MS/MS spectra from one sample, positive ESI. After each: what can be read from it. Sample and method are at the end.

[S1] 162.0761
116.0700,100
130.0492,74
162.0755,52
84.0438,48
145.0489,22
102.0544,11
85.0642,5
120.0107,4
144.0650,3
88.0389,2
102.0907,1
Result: Level 2: Glutamic acid gamma methyl ester | C6H11NO4 | [M+H]+ | COC(=O)CCC(N)C(=O)O. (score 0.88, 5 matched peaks). Eluted at 48 s.
Peak assignments: m/z 162.0755 C6H12NO4+ (precursor) | m/z 145.0489 C6H9O4+ | m/z 144.0650 C6H10NO3+ | m/z 130.0492 C5H8NO3+ | m/z 116.0700 C5H10NO2+ | m/z 102.0544 C4H8NO2+ (piece *CCC(N)C(=O)O) | m/z 84.0438 C4H6NO+

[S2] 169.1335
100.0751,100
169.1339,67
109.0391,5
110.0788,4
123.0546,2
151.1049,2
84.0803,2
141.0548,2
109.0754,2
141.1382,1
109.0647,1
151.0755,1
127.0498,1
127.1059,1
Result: Composition C9H17N2O+; not identified further. Estimated probability 0.99. Eluted at 53 s.
Peak assignments: m/z 169.1339 C9H17N2O+ (precursor) | m/z 100.0751 C5H10NO+

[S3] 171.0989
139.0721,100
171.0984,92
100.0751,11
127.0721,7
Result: C5H11N6O+; most likely C5H10N6O as [M+H]+. No structure assigned. Estimated probability 0.90. Eluted at 63 s.
Ranked candidates for C5H10N6O [M+H]+: 2-N-(methoxymethyl)-1,3,5-triazine-2,4,6-triamine, COCNc1nc(N)nc(N)n1 0.37 | 2-N-methoxy-2-N-methyl-1,3,5-triazine-2,4,6-triamine, CON(C)c1nc(N)nc(N)n1 0.05 | not listed 0.58

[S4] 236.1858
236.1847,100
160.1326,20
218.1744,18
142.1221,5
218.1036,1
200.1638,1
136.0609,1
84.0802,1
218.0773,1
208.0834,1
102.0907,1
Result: C11H26NO4+; most likely C11H25NO4 as [M+H]+. No structure assigned. Class: Organooxygen compounds. Estimated probability 0.97. Eluted at 69 s.
Peak assignments: m/z 236.1847 C11H26NO4+ (precursor) | m/z 218.1744 C11H24NO3+ | m/z 200.1638 C11H22NO2+ | m/z 160.1326 C8H18NO2+ | m/z 142.1221 C8H16NO+

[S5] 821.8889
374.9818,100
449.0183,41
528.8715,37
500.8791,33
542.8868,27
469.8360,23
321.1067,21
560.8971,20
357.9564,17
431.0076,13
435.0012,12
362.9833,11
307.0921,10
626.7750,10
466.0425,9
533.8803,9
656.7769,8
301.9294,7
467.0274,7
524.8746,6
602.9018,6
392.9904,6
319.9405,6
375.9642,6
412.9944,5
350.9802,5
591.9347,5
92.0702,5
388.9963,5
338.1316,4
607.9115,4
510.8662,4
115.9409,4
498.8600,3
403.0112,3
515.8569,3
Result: Composition C30H19Br2ClF3N3NaO6S+; not identified further. Class: Benzene and substituted derivatives. Estimated probability 1.00. Eluted at 75 s.
Peak assignments: m/z 92.0702 C3H10NO2+

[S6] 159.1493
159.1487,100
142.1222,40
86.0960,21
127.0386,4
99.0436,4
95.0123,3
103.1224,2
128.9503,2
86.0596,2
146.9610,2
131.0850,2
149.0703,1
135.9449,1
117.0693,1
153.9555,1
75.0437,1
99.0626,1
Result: C8H19N2O+; most likely C8H18N2O as [M+H]+. No structure assigned. Estimated probability 1.00. Eluted at 79 s.
Peak assignments: m/z 159.1487 C8H19N2O+ (precursor) | m/z 142.1222 C8H16NO+ | m/z 103.1224 C5H15N2+ | m/z 86.0960 C5H12N+ | m/z 86.0596 C4H8NO+
Ranked candidates for C8H18N2O [M+H]+: CC=C(O)NCCCCCN (in silico) 0.18 | not listed 0.82

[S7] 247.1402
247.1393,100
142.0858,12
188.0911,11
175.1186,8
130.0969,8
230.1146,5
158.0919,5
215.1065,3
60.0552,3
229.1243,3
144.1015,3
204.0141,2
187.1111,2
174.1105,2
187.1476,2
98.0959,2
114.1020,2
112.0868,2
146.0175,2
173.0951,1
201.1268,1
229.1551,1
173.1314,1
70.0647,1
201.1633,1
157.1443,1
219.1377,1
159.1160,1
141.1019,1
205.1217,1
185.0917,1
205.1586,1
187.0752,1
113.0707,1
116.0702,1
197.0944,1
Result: C9H19N4O4+; most likely C9H18N4O4 as [M+H]+. No structure assigned. Class: Carboxylic acids and derivatives. Estimated probability 0.92. Eluted at 84 s.
Peak assignments: m/z 247.1393 C9H19N4O4+ (precursor) | m/z 188.0911 C8H14NO4+ | m/z 185.0917 C8H13N2O3+ | m/z 175.1186 C6H15N4O2+ | m/z 158.0919 C6H12N3O2+ | m/z 157.1443 C7H17N4+ | m/z 144.1015 C7H14NO2+ | m/z 142.0858 C7H12NO2+ | m/z 141.1019 C7H13N2O+ | m/z 130.0969 C5H12N3O+ | m/z 116.0702 C5H10NO2+ | m/z 114.1020 C5H12N3+ | m/z 113.0707 C5H9N2O+ | m/z 112.0868 C5H10N3+ | m/z 98.0959 C6H12N+ | m/z 70.0647 C4H8N+
Ranked candidates for C9H18N4O4 [M+H]+: Octopine, CC(NC(CCCNC(=N)N)C(=O)O)C(=O)O 0.44 | not listed 0.56

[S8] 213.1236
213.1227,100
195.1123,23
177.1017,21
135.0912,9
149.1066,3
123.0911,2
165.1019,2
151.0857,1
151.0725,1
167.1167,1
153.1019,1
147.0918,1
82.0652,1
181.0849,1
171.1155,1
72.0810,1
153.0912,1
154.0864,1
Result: C10H17N2O3+; most likely C10H16N2O3 as [M+H]+. No structure assigned. Class: Diazines. Estimated probability 0.99. Eluted at 114 s.
Peak assignments: m/z 213.1227 C10H17N2O3+ (precursor) | m/z 195.1123 C10H15N2O2+ | m/z 177.1017 C10H13N2O+ | m/z 167.1167 C9H15N2O+ | m/z 165.1019 C9H13N2O+ | m/z 153.1019 C8H13N2O+ | m/z 151.0857 C8H11N2O+ | m/z 149.1066 C9H13N2+ | m/z 135.0912 C8H11N2+ | m/z 123.0911 C7H11N2+
Ranked candidates for C10H16N2O3 [M+H]+: Cc1cnc(C)c(CC(O)C(O)CO)n1 (in silico) 0.08 | 4-(5,6-dimethylpyrazin-2-yl)butane-1,2,3-triol, Cc1ncc(CC(O)C(O)CO)nc1C 0.07 | Cc1cnc(CC(O)C(O)CO)c(C)n1 (in silico) 0.04 | not listed 0.81

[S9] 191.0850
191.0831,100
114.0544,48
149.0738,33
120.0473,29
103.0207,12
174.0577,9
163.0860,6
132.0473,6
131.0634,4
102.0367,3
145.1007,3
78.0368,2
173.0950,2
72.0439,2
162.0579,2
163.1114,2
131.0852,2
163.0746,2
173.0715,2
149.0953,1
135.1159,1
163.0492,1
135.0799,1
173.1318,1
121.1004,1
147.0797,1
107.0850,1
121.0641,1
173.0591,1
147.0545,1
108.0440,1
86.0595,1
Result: C7H15N2O2S+; most likely C7H14N2O2S as [M+H]+. No structure assigned. Class: Carboxylic acids and derivatives. Estimated probability 0.89. Eluted at 116 s.
Peak assignments: m/z 191.0831 C7H15N2O2S+ (precursor) | m/z 174.0577 C7H12NO2S+ | m/z 162.0579 C6H12NO2S+ | m/z 149.0738 C5H13N2OS+ | m/z 132.0473 C5H10NOS+ | m/z 131.0634 C5H11N2S+ | m/z 120.0473 C4H10NOS+ | m/z 114.0544 C5H8NO2+ | m/z 103.0207 C4H7OS+ | m/z 102.0367 C4H8NS+ | m/z 78.0368 C2H8NS+ | m/z 72.0439 C3H6NO+
Ranked candidates for C7H14N2O2S [M+H]+: S-[2-(3-aminopropanoylamino)ethyl] ethanethioate, CC(=O)SCCNC(=O)CCN 0.38 | CC(=O)NCCC(=O)SCCN (in silico) 0.04 | not listed 0.58

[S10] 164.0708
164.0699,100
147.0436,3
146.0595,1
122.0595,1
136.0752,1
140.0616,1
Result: C9H10NO2+; most likely C9H9NO2 as [M+H]+. No structure assigned. Estimated probability 0.89. Eluted at 147 s.
Peak assignments: m/z 164.0699 C9H10NO2+ (precursor) | m/z 147.0436 C9H7O2+ | m/z 146.0595 C9H8NO+ | m/z 136.0752 C8H10NO+ | m/z 122.0595 C7H8NO+
Ranked candidates for C9H9NO2 [M+H]+: 4-imino-4a,5-dihydrochromen-2-one, N=C1CC(=O)OC2=CC=CCC12 0.14 | 9,9a-dihydro-1H-quinolizine-2,6-dione, O=C1C=CN2C(=O)C=CCC2C1 0.05 | 5-methyl-3a,4-dihydro-1H-indole-2,3-dione, CC1=CC=C2NC(=O)C(=O)C2C1 0.05 | not listed 0.76

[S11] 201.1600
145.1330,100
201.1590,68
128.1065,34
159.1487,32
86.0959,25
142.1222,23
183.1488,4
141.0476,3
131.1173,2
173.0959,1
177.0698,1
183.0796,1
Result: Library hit: CCC(=O)NCCCCCNC(C)=O; C10H20N2O2; [M+H]+. Regioisomers cannot be ruled out by MS2. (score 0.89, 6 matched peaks). Eluted at 156 s.
Peak assignments: m/z 201.1590 C10H21N2O2+ (precursor) | m/z 183.1488 C10H19N2O+ | m/z 159.1487 C8H19N2O+ | m/z 145.1330 C7H17N2O+ (piece *NCCCCCNC(C)=O) | m/z 142.1222 C8H16NO+ (piece *CCCCCNC(=O)CC) | m/z 131.1173 C6H15N2O+ | m/z 128.1065 C7H14NO+ | m/z 86.0959 C5H12N+

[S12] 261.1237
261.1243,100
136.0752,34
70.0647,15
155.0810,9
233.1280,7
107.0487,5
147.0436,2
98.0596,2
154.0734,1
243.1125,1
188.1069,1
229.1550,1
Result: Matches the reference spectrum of cyclo(tyrosyl-prolyl). Formula C14H16N2O3, ion [M+H]+, structure O=C1C(Cc2ccc(O)cc2)N=C(O)C2CCCN12. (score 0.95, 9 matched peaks). Eluted at 161 s.
Peak assignments: m/z 261.1243 C14H17N2O3+ (precursor) | m/z 233.1280 C13H17N2O2+ | m/z 188.1069 C12H14NO+ | m/z 155.0810 C7H11N2O2+ (piece *C1N=C(O)C2CCCN2C1=O) | m/z 147.0436 C9H7O2+ | m/z 136.0752 C8H10NO+ tyrosine immonium | m/z 107.0487 C7H7O+ hydroxybenzyl | m/z 98.0596 C5H8NO+ | m/z 70.0647 C4H8N+ pyrrolinium (proline/pyrrolidine immonium)

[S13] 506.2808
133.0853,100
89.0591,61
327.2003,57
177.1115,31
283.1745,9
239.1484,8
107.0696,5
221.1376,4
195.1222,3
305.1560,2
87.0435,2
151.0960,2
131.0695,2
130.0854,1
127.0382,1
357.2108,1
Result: C20H44NO13+; most likely C20H40O13 as [M+NH4]+. No structure assigned. Class: Organooxygen compounds. Estimated probability 0.96. Eluted at 166 s.
Peak assignments: m/z 327.2003 C14H31O8+ | m/z 283.1745 C12H27O7+ | m/z 239.1484 C10H23O6+ | m/z 221.1376 C10H21O5+ | m/z 177.1115 C8H17O4+ | m/z 133.0853 C6H13O3+ | m/z 107.0696 C4H11O3+ | m/z 89.0591 C4H9O2+
Ranked candidates for C20H40O13 [M+NH4]+: OCCOCCOCCOCCOCCOCCOCCOC1OC(CO)C(O)C(O)C1O (in silico) 0.20 | not listed 0.80

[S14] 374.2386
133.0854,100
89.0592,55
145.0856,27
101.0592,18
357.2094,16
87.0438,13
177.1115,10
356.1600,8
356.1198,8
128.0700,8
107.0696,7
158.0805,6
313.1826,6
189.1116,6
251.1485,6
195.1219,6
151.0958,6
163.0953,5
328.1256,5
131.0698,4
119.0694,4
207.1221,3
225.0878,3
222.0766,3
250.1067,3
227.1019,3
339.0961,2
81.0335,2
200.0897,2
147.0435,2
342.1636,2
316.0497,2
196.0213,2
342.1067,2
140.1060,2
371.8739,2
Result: C15H36NO9+; most likely C15H32O9 as [M+NH4]+. No structure assigned. Class: Glycerolipids. Estimated probability 0.95. Eluted at 166 s.
Peak assignments: m/z 357.2094 C15H33O9+ | m/z 195.1219 C8H19O5+ | m/z 189.1116 C9H17O4+ | m/z 177.1115 C8H17O4+ | m/z 163.0953 C7H15O4+ | m/z 158.0805 C7H12NO3+ | m/z 151.0958 C6H15O4+ | m/z 145.0856 C7H13O3+ | m/z 133.0854 C6H13O3+ | m/z 131.0698 C6H11O3+ | m/z 107.0696 C4H11O3+ | m/z 101.0592 C5H9O2+ | m/z 89.0592 C4H9O2+ | m/z 87.0438 C4H7O2+
Ranked candidates for C15H32O9 [M+NH4]+: 1,3-bis[2-[2-(2-hydroxyethoxy)ethoxy]ethoxy]propan-2-ol, OCCOCCOCCOCC(O)COCCOCCOCCO 0.32 | OCCOCCOCC(COCCOCCO)OCCOCCO 0.07 | OCCOCCOCCOCCOCCOCCOCC(O)CO 0.04 | not listed 0.57

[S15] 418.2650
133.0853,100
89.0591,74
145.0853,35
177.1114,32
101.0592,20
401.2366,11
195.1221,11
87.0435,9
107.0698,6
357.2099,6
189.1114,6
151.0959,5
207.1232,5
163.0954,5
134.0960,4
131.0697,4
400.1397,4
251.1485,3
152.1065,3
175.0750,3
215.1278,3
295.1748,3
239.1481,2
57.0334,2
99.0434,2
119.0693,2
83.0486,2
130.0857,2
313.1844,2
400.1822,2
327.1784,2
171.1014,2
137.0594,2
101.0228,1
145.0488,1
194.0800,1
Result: C17H40NO10+; most likely C17H36O10 as [M+NH4]+. No structure assigned. Estimated probability 0.99. Eluted at 183 s.
Peak assignments: m/z 401.2366 C17H37O10+ | m/z 357.2099 C15H33O9+ | m/z 195.1221 C8H19O5+ | m/z 189.1114 C9H17O4+ | m/z 177.1114 C8H17O4+ | m/z 163.0954 C7H15O4+ | m/z 151.0959 C6H15O4+ | m/z 145.0853 C7H13O3+ | m/z 133.0853 C6H13O3+ | m/z 131.0697 C6H11O3+ | m/z 107.0698 C4H11O3+ | m/z 101.0592 C5H9O2+ | m/z 89.0591 C4H9O2+ | m/z 87.0435 C4H7O2+
Ranked candidates for C17H36O10 [M+NH4]+: OCCOCCOCCOCCOCCOCC(O)COCCOCCO (in silico) 0.08 | OCCOCCOCCOCCOCC(O)COCCOCCOCCO (in silico) 0.07 | not listed 0.85

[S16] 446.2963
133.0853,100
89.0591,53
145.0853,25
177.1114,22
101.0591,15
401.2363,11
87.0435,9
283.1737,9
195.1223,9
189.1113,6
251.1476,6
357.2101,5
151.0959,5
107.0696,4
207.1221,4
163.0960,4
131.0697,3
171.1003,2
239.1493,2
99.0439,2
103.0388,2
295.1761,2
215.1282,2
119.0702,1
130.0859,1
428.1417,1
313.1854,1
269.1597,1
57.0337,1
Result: C19H44NO10+; most likely C19H40O10 as [M+NH4]+. No structure assigned. Estimated probability 0.96. Eluted at 184 s.
Peak assignments: m/z 401.2363 C17H37O10+ | m/z 357.2101 C15H33O9+ | m/z 283.1737 C12H27O7+ | m/z 207.1221 C9H19O5+ | m/z 195.1223 C8H19O5+ | m/z 189.1113 C9H17O4+ | m/z 177.1114 C8H17O4+ | m/z 151.0959 C6H15O4+ | m/z 145.0853 C7H13O3+ | m/z 133.0853 C6H13O3+ | m/z 107.0696 C4H11O3+ | m/z 101.0591 C5H9O2+ | m/z 89.0591 C4H9O2+ | m/z 87.0435 C4H7O2+

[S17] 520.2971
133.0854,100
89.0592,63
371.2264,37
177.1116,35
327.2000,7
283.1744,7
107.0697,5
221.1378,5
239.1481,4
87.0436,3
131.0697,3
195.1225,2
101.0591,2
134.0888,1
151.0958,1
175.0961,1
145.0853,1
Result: C21H46NO13+; most likely C21H42O13 as [M+NH4]+. No structure assigned. Class: Organooxygen compounds. Estimated probability 0.93. Eluted at 191 s.
Peak assignments: m/z 371.2264 C16H35O9+ | m/z 327.2000 C14H31O8+ | m/z 283.1744 C12H27O7+ | m/z 221.1378 C10H21O5+ | m/z 177.1116 C8H17O4+ | m/z 133.0854 C6H13O3+ | m/z 107.0697 C4H11O3+ | m/z 89.0592 C4H9O2+
Ranked candidates for C21H42O13 [M+NH4]+: OCCOCCOCCOCCOCCOCCOCCOCCOC1OCC(O)C(O)C1O (in silico) 0.10 | OCCOCCOCCOCCOCCOCCOCCOCCOC1OC(CO)C(O)C1O (in silico) 0.05 | not listed 0.85

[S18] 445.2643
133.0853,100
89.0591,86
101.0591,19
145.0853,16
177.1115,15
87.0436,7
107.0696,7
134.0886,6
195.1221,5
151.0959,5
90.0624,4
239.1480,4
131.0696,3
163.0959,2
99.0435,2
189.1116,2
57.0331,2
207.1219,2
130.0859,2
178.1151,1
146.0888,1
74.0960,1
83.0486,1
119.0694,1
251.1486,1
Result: C19H41O11+; most likely C19H40O11 as [M+H]+. No structure assigned. Class: Glycerolipids. Estimated probability 0.98. Eluted at 195 s.
Peak assignments: m/z 195.1221 C8H19O5+ | m/z 177.1115 C8H17O4+ | m/z 151.0959 C6H15O4+ | m/z 145.0853 C7H13O3+ | m/z 133.0853 C6H13O3+ | m/z 107.0696 C4H11O3+ | m/z 101.0591 C5H9O2+ | m/z 89.0591 C4H9O2+ | m/z 87.0436 C4H7O2+

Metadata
Source given for the study: environmental samples
MS platform: LTQ Orbitrap Elite
This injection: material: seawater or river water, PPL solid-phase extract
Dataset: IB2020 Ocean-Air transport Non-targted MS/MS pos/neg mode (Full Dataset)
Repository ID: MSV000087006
